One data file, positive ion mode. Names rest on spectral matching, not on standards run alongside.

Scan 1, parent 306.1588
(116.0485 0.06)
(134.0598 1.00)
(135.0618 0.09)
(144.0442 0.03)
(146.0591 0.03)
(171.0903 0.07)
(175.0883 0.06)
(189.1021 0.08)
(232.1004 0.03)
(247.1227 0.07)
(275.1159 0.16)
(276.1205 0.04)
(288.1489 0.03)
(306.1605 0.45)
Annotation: Ion C19H20N3O+, likely [M+H]+ of C19H19N3O; structure open. It comes off at 4.8 min.
Peak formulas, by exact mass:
- 116.0485 C8H6N+
- 134.0598 C8H8NO+
- 171.0903 C11H11N2+
- 189.1021 C11H13N2O+
- 247.1227 C17H15N2+ (loss of C2H5NO)
- 275.1159 C18H15N2O+ (loss of CH5N)
- 306.1605 precursor

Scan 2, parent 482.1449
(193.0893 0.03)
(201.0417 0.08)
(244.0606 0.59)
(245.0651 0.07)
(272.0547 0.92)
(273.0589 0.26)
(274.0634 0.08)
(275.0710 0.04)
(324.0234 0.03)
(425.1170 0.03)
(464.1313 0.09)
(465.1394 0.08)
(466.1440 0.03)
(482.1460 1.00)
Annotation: Ion C25H24NO9+, likely [M+H]+ of C25H23NO9; structure open. It comes off at 5.3 min.
Peak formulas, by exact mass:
- 244.0606 C13H10NO4+
- 272.0547 C14H10NO5+
- 275.0710 C18H11O3+
- 464.1313 C25H22NO8+ (loss of H2O)
- 482.1460 precursor

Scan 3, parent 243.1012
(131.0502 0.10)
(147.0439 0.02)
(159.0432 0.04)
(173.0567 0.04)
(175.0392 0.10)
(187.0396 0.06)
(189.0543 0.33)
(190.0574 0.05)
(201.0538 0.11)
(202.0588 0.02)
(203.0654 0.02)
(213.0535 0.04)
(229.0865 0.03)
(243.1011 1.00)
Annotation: The ion is C15H15O3+. Class: Coumarins and derivatives. It comes off at 5.5 min.
Peak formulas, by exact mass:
- 147.0439 C9H7O2+ (loss of C6H8O)
- 159.0432 C10H7O2+ (loss of C5H8O)
- 175.0392 C10H7O3+ (loss of C5H8)
- 189.0543 C11H9O3+ (loss of C4H6)
- 201.0538 C12H9O3+ (loss of C3H6)
- 213.0535 C13H9O3+ (loss of C2H6)
- 229.0865 C14H13O3+ (loss of CH2)
- 243.1011 precursor

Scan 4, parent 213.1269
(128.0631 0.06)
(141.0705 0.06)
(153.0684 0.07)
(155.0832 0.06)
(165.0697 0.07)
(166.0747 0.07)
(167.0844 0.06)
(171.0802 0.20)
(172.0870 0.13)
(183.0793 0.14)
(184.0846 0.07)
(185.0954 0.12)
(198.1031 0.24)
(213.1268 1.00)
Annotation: The ion is C15H17O+. It comes off at 6.1 min.
Peak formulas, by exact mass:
- 153.0684 C12H9+ (loss of C3H8O)
- 165.0697 C13H9+ (loss of C2H8O)
- 167.0844 C13H11+ (loss of C2H6O)
- 171.0802 C12H11O+ (loss of C3H6)
- 172.0870 C12H12O+•
- 183.0793 C13H11O+ (loss of C2H6)
- 185.0954 C13H13O+ (loss of C2H4)
- 198.1031 C14H14O+•
- 213.1268 precursor

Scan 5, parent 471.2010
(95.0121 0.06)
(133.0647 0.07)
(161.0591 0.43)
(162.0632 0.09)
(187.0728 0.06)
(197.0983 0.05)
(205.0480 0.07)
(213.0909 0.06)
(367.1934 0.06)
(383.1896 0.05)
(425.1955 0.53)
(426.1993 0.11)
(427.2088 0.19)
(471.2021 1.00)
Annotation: Formula C26H30O8, ion [M+H]+. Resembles Limonin (C1CC2C34COC(=O)CC3OC(C)(C)C4CC(=O)C2(C)C23OC2C(=O)OC(c2ccoc2)C13C) but not peak for peak; possibly an isomer. It comes off at 4.8 min.
Peak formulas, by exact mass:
- 95.0121 C5H3O2+
- 133.0647 C9H9O+
- 161.0591 C10H9O2+
- 205.0480 C11H9O4+
- 213.0909 C14H13O2+
- 425.1955 C25H29O6+ (loss of CH2O2)
- 427.2088 C25H31O6+ (loss of CO2)
- 471.2021 precursor

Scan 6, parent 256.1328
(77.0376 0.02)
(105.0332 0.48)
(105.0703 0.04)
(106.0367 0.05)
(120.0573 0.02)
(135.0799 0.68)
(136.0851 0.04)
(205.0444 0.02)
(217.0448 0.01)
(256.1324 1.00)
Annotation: The ion is C16H18NO2+. It comes off at 4.7 min.
Peak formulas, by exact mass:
- 105.0332 C7H5O+
- 105.0703 C8H9+
- 135.0799 C9H11O+
- 256.1324 precursor

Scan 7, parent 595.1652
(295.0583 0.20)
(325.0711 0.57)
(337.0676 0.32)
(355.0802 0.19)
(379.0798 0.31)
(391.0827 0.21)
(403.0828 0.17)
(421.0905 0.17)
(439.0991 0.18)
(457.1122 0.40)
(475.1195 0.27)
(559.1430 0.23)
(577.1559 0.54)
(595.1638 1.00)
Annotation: [M+H]+, C27H30O15, O=c1cc(-c2ccc(O)cc2)oc2c(C3OC(CO)C(O)C(O)C3O)c(O)c(C3OC(CO)C(O)C(O)C3O)c(O)c12, Vicenin 2 [level 2] The isomer 5,7-dihydroxy-3-(4-hydroxyphenyl)-6,8-bis[3,4,5-trihydroxy-6-(hydroxymethyl)oxan-2-yl]chromen-4-one (O=c1c(-c2ccc(O)cc2)coc2c(C3OC(CO)C(O)C(O)C3O)c(O)c(C3OC(CO)C(O)C(O)C3O)c(O)c12) fits about as well. It comes off at 2.0 min.
Peak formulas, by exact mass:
- 295.0583 C17H11O5+
- 325.0711 C18H13O6+
- 337.0676 C19H13O6+
- 355.0802 C19H15O7+
- 457.1122 C23H21O10+
- 475.1195 C23H23O11+
- 559.1430 C27H27O13+ (loss of 2 H2O)
- 577.1559 C27H29O14+ (loss of H2O)
- 595.1638 precursor

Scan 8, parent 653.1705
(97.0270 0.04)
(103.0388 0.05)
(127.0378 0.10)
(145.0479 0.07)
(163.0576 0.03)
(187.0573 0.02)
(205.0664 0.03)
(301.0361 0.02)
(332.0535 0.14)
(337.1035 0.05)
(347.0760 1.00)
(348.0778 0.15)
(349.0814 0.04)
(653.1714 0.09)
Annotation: The ion is C29H33O17+. It comes off at 3.0 min.
Peak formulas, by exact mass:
- 103.0388 C4H7O3+
- 127.0378 C6H7O3+
- 332.0535 C16H12O8+•
- 347.0760 C17H15O8+
- 653.1714 precursor

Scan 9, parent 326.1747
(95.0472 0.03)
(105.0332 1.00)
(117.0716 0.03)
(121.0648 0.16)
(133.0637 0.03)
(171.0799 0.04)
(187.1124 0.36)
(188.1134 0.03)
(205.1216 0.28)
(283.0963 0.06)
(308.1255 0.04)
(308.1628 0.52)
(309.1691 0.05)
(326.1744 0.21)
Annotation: Ion C20H24NO3+, likely [M+H]+ of C20H23NO3; structure open. It comes off at 5.4 min.
Peak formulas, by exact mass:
- 105.0332 C7H5O+
- 121.0648 C8H9O+
- 205.1216 C13H17O2+
- 308.1628 C20H22NO2+ (loss of H2O)
- 326.1744 precursor

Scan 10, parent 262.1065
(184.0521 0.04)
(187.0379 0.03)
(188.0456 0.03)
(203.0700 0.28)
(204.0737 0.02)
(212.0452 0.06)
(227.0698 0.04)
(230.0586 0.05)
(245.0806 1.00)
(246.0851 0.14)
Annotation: The ion is C14H16NO4+. It comes off at 3.9 min.
Peak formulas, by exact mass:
- 203.0700 C12H11O3+ (loss of C2H5NO)
- 227.0698 C14H11O3+ (loss of H2O + NH3)
- 245.0806 C14H13O4+ (loss of NH3)

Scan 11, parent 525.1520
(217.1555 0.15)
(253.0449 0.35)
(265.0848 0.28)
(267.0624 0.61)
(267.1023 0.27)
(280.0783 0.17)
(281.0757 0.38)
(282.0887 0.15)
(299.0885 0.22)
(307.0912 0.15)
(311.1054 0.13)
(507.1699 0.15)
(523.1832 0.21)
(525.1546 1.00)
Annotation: No confident match or formula. It comes off at 6.4 min.

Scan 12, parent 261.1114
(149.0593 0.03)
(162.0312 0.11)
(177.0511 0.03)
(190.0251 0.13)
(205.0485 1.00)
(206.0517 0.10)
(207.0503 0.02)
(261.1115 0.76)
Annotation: Ion C15H17O4+, likely [M+H]+ of C15H16O4; structure open. It comes off at 5.2 min.
Peak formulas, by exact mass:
- 162.0312 C9H6O3+•
- 190.0251 C10H6O4+•
- 205.0485 C11H9O4+ (loss of C4H8)
- 261.1115 precursor

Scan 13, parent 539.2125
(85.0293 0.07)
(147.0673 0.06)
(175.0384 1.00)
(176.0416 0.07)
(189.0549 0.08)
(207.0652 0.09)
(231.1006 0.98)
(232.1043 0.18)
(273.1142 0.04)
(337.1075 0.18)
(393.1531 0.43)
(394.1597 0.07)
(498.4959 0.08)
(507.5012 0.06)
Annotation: Ion C26H35O12+, likely [M+H]+ of C26H34O12; structure open. It comes off at 2.9 min.
Peak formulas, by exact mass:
- 175.0384 C10H7O3+
- 189.0549 C11H9O3+
- 207.0652 C11H11O4+
- 231.1006 C14H15O3+
- 393.1531 C20H25O8+
Ranked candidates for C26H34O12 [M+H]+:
- CC(C)=CCc1c(OC2OC(COC3OC(C)C(O)C(O)C3O)C(O)C(O)C2O)ccc2ccc(=O)oc12 (in silico): 18%
- something else: 82%

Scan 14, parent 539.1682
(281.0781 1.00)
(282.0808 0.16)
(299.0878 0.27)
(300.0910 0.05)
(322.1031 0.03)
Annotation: The ion is C30H28NaO8+. It comes off at 5.8 min.
Peak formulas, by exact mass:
- 281.0781 C15H14NaO4+
- 299.0878 C15H16NaO5+

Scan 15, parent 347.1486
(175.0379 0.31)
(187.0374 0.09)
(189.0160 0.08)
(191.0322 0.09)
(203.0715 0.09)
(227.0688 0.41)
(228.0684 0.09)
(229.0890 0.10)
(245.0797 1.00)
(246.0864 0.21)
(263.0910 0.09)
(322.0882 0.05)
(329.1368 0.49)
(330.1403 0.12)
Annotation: Ion C19H23O6+, likely [M+H]+ of C19H22O6; structure open. Class: Coumarins and derivatives. It comes off at 5.9 min.
Peak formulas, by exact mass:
- 175.0379 C10H7O3+
- 187.0374 C11H7O3+
- 191.0322 C10H7O4+
- 227.0688 C14H11O3+
- 245.0797 C14H13O4+
- 246.0864 C14H14O4+•
- 263.0910 C14H15O5+ (loss of C5H8O)
- 329.1368 C19H21O5+ (loss of H2O)
Ranked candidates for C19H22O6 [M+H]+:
- CC(C)CC(=O)OC1C(O)c2c(ccc3ccc(=O)oc23)OC1(C)C: 47%
- CCC(C)C(=O)OC1C(O)c2c(ccc3ccc(=O)oc23)OC1(C)C: 8%
- CC(C)CC(=O)OC1c2c(ccc3ccc(=O)oc23)OC(C)(C)C1O: 3%
- something else: 42%

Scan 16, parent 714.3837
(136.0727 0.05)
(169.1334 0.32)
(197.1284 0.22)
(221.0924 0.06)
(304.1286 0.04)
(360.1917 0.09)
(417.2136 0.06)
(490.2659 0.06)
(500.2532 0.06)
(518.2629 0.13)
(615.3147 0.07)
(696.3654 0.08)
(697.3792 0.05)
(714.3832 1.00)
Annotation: Ion C35H52N7O9+, likely [M+H]+ of C35H51N7O9; structure open. Class: Carboxylic acids and derivatives. It comes off at 3.6 min.
Peak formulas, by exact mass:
- 169.1334 C9H17N2O+
- 197.1284 C10H17N2O2+
- 221.0924 C11H13N2O3+
- 518.2629 C30H36N3O5+
- 696.3654 C35H50N7O8+ (loss of H2O)
- 697.3792 C35H51N7O8+•
- 714.3832 precursor
Ranked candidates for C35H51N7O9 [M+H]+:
- CC(C)C1NC(=O)C2CCCN2C(=O)C(C(C)C)NC(=O)C2CCCN2C(=O)C(C(C)O)NC(=O)CNC(=O)C(Cc2ccc(O)cc2)NC1=O (in silico): 21%
- something else: 79%

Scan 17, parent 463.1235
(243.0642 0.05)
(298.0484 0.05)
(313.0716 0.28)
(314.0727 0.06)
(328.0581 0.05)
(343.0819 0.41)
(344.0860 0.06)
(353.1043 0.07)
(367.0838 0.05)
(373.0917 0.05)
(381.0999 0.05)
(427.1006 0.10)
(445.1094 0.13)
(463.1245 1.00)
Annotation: The ion is C22H23O11+. Class: Flavonoids. It comes off at 2.6 min.
Peak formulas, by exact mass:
- 243.0642 C14H11O4+
- 313.0716 C17H13O6+
- 328.0581 C17H12O7+•
- 343.0819 C18H15O7+
- 373.0917 C19H17O8+ (loss of C3H6O3)
- 427.1006 C22H19O9+ (loss of 2 H2O)
- 445.1094 C22H21O10+ (loss of H2O)
- 463.1245 precursor

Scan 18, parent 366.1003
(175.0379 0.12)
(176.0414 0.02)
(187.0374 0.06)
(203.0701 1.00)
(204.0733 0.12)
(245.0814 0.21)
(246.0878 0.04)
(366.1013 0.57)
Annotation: The ion is C17H20NO6S+. It comes off at 2.5 min.
Peak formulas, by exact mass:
- 175.0379 C10H7O3+
- 187.0374 C11H7O3+
- 203.0701 C12H11O3+
- 245.0814 C14H13O4+
- 366.1013 precursor

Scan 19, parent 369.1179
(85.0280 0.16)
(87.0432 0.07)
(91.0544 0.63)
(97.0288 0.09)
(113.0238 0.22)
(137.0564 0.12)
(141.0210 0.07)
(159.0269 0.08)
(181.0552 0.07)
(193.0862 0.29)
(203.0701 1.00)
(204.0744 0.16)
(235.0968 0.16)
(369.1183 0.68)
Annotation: The ion is C17H21O9+. It comes off at 2.2 min.
Peak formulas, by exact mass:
- 85.0280 C4H5O2+
- 87.0432 C4H7O2+
- 91.0544 C7H7+
- 97.0288 C5H5O2+
- 113.0238 C5H5O3+
- 193.0862 C11H13O3+
- 203.0701 C12H11O3+
- 235.0968 C13H15O4+
- 369.1183 precursor

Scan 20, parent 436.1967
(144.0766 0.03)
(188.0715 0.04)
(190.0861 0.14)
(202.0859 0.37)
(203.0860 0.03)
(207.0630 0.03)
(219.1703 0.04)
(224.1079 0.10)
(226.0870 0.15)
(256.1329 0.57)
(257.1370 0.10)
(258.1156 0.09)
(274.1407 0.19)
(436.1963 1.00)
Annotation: Ion C22H30NO8+, likely [M+H]+ of C22H29NO8; structure open. It comes off at 1.8 min.
Peak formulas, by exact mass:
- 190.0861 C11H12NO2+
- 202.0859 C12H12NO2+
- 203.0860 C16H11+
- 256.1329 C16H18NO2+
- 436.1963 precursor

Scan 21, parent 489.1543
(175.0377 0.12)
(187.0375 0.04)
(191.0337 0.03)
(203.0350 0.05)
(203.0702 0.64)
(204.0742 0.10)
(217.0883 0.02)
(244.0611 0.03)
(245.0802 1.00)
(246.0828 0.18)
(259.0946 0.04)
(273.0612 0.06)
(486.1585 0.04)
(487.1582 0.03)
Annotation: The ion is C28H25O8+. Class: Coumarins and derivatives. It comes off at 6.4 min.
Peak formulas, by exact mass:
- 175.0377 C10H7O3+
- 187.0375 C11H7O3+
- 203.0702 C12H11O3+
- 245.0802 C14H13O4+
- 259.0946 C15H15O4+
- 273.0612 C11H13O8+

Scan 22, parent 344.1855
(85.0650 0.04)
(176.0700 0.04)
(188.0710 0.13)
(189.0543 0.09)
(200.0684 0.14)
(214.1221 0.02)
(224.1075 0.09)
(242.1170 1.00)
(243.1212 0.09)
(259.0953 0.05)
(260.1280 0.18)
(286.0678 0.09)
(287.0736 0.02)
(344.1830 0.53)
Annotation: The ion is C20H26NO4+. It comes off at 5.6 min.
Peak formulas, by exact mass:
- 188.0710 C11H10NO2+
- 189.0543 C11H9O3+
- 224.1075 C15H14NO+
- 242.1170 C15H16NO2+
- 259.0953 C15H15O4+ (loss of C5H11N)
- 260.1280 C15H18NO3+ (loss of C5H8O)
- 344.1830 precursor

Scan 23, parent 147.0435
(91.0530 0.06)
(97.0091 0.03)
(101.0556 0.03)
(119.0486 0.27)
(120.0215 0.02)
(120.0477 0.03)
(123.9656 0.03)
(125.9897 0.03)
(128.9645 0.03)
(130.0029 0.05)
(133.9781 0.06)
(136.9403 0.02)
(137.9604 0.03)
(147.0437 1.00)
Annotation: The ion is C9H7O2+. It comes off at 1.4 min.
Peak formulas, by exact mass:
- 91.0530 C7H7+ (loss of C2O2)
- 119.0486 C8H7O+ (loss of CO)
- 147.0437 precursor

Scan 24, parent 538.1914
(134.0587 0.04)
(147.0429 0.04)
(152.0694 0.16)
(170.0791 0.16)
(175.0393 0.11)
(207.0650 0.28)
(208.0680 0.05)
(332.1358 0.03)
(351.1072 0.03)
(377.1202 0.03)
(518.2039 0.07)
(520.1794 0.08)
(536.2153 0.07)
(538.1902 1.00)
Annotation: Ion C25H32NO12+, likely [M+H]+ of C25H31NO12; structure open. It comes off at 2.2 min.
Peak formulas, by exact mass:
- 134.0587 C8H8NO+
- 147.0429 C9H7O2+
- 152.0694 C8H10NO2+
- 175.0393 C10H7O3+
- 207.0650 C11H11O4+
- 351.1072 C17H19O8+
- 377.1202 C19H21O8+
- 520.1794 C25H30NO11+ (loss of H2O)
- 538.1902 precursor
Ranked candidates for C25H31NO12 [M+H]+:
- COc1cc(C=CC(=O)OCC2OC(OCc3cnc(C)c(O)c3CO)C(O)C(O)C2O)cc(OC)c1O (in silico): 18%
- something else: 82%

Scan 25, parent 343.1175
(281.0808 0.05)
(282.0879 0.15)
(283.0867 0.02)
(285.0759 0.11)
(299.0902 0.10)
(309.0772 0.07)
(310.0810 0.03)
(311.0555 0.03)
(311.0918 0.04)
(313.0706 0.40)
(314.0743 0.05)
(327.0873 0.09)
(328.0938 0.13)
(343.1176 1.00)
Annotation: C19H18O6, seen as [M+H]+. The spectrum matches Scutellarein tetramethyl ether, COc1ccc(-c2cc(=O)c3c(OC)c(OC)c(OC)cc3o2)cc1 (MSI level 2). It comes off at 5.3 min.
Peak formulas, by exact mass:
- 281.0808 C17H13O4+ (loss of C2H6O2)
- 282.0879 C17H14O4+•
- 285.0759 C16H13O5+ (loss of C3H6O)
- 299.0902 C17H15O5+ (loss of C2H4O)
- 311.0918 C18H15O5+ (loss of CH4O)
- 313.0706 C17H13O6+ (loss of C2H6)
- 328.0938 C18H16O6+•
- 343.1176 precursor

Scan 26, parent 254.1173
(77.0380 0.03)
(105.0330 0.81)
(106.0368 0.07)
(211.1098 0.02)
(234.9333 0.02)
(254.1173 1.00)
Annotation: The ion is C16H16NO2+. It comes off at 4.5 min.
Peak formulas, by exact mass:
- 77.0380 C6H5+
- 105.0330 C7H5O+
- 254.1173 precursor

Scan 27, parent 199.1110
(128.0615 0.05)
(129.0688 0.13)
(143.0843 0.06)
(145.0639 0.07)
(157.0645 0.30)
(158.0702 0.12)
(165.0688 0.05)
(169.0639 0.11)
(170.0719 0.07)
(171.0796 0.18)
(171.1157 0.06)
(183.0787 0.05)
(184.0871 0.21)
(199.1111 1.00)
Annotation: The ion is C14H15O+. It comes off at 4.6 min.
Peak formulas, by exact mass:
- 128.0615 C10H8+•
- 129.0688 C10H9+ (loss of C4H6O)
- 143.0843 C11H11+ (loss of C3H4O)
- 145.0639 C10H9O+ (loss of C4H6)
- 157.0645 C11H9O+ (loss of C3H6)
- 165.0688 C13H9+ (loss of CH6O)
- 169.0639 C12H9O+ (loss of C2H6)
- 170.0719 C12H10O+•
- 171.0796 C12H11O+ (loss of C2H4)
- 171.1157 C13H15+ (loss of CO)
- 184.0871 C13H12O+•
- 199.1111 precursor

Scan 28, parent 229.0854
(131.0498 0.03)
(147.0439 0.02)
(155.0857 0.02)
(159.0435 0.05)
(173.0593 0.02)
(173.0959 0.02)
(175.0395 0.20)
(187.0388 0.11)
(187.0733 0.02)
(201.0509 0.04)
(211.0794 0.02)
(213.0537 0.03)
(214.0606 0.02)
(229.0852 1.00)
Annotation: Ion C14H13O3+, likely [M+H]+ of C14H12O3; structure open. It comes off at 5.9 min.
Peak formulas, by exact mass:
- 147.0439 C9H7O2+ (loss of C5H6O)
- 155.0857 C12H11+ (loss of C2H2O3)
- 159.0435 C10H7O2+ (loss of C4H6O)
- 173.0593 C11H9O2+ (loss of C3H4O)
- 173.0959 C12H13O+ (loss of C2O2)
- 175.0395 C10H7O3+ (loss of C4H6)
- 187.0388 C11H7O3+ (loss of C3H6)
- 213.0537 C13H9O3+ (loss of CH4)
- 229.0852 precursor
Ranked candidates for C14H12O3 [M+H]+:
- Seselin, CC1(C)C=Cc2c(ccc3ccc(=O)oc23)O1: 19%
- Xanthyletin, CC1(C)C=Cc2cc3ccc(=O)oc3cc2O1: 11%
- something else: 70%

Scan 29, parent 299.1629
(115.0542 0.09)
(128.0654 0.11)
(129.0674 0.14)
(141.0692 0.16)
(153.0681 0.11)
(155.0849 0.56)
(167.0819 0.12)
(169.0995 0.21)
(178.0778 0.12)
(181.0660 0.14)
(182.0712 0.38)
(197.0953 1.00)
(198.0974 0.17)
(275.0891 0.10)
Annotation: The ion is C19H23O3+. It comes off at 5.8 min.
Peak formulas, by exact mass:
- 115.0542 C9H7+
- 141.0692 C11H9+
- 155.0849 C12H11+
- 178.0778 C14H10+•
- 182.0712 C13H10O+•
- 197.0953 C14H13O+

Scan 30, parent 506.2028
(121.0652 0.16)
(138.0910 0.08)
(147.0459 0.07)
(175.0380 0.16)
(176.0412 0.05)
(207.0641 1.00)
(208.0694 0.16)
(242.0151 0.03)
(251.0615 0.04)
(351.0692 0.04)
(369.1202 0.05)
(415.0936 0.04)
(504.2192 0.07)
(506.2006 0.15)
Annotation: The ion is C25H32NO10+. It comes off at 2.4 min.
Peak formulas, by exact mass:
- 121.0652 C8H9O+
- 138.0910 C8H12NO+
- 175.0380 C10H7O3+
- 207.0641 C11H11O4+
- 351.0692 C16H15O9+
- 506.2006 precursor

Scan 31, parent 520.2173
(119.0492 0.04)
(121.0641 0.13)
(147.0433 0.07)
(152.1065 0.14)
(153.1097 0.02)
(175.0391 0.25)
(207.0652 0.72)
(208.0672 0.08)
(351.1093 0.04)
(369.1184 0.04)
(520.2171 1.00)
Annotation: Ion C26H34NO10+, likely [M+H]+ of C26H33NO10; structure open. Class: Cinnamic acids and derivatives. It comes off at 2.4 min.
Peak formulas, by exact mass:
- 119.0492 C8H7O+
- 121.0641 C8H9O+
- 147.0433 C9H7O2+
- 152.1065 C9H14NO+
- 175.0391 C10H7O3+
- 207.0652 C11H11O4+
- 369.1184 C17H21O9+
- 520.2171 precursor
Ranked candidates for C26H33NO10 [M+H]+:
- CNCCc1ccc(OC2OC(COC(=O)C=Cc3cc(OC)c(O)c(OC)c3)C(O)C(O)C2O)cc1 (in silico): 21%
- something else: 79%

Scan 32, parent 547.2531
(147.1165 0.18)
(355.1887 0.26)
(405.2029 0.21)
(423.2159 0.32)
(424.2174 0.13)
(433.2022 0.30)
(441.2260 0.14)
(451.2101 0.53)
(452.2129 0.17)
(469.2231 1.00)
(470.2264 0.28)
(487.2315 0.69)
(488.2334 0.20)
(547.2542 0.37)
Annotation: The ion is C29H39O10+. It comes off at 3.7 min.
Peak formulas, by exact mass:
- 147.1165 C11H15+
- 355.1887 C22H27O4+
- 405.2029 C26H29O4+
- 423.2159 C26H31O5+
- 433.2022 C27H29O5+
- 441.2260 C26H33O6+
- 451.2101 C27H31O6+ (loss of C2H8O4)
- 469.2231 C27H33O7+ (loss of C2H6O3)
- 487.2315 C27H35O8+ (loss of C2H4O2)
- 547.2542 precursor

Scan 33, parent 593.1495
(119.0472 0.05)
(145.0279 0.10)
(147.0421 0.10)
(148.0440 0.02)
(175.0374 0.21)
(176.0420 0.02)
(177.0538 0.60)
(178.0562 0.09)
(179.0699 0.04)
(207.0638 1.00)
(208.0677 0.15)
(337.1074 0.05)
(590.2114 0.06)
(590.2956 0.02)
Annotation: Ion C27H29O15+, likely [M+H]+ of C27H28O15; structure open. It comes off at 2.5 min.
Peak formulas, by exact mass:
- 145.0279 C9H5O2+
- 175.0374 C10H7O3+
- 177.0538 C10H9O3+
- 207.0638 C11H11O4+
- 337.1074 C20H17O5+

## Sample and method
Sample origin: Citrus sinensis
Mass spectrometer: maXis 4G
Preparation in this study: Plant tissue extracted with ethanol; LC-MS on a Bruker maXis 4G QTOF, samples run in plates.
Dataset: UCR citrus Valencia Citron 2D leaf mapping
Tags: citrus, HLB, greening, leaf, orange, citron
